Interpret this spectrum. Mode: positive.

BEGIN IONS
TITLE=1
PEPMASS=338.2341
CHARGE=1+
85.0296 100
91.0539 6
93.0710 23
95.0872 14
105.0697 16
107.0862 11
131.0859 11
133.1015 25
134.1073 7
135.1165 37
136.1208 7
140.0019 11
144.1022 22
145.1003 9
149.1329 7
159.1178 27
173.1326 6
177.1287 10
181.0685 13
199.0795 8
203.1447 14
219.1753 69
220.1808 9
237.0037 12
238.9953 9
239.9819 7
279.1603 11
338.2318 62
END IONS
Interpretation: Level 3: CAR 12:3 | C19H31NO4 | [M+H]+. The chain is known only by its carbons and double bonds. RT = 277 s.
Fragment ions: 338.2318: C19H32NO4+ (precursor); 279.1603: C16H23O4+; 219.1753: C15H23O+; 203.1447: C14H19O+; 177.1287: C12H17O+; 173.1326: C13H17+; 159.1178: C12H15+; 149.1329: C11H17+; 144.1022: C7H14NO2+; 133.1015: C10H13+; 131.0859: C10H11+; 107.0862: C8H11+; 105.0697: C8H9+; 93.0710: C7H9+; 91.0539: C7H7+; 85.0296: C4H5O2+

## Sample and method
Sample origin: Homo sapiens
MS platform: maXis
Clinical group: pregnant
Method: C18 RP-UHPLC, positive, Bruker maXis Impact
Material: urine
Treatment: before probiotic supplement
Dataset: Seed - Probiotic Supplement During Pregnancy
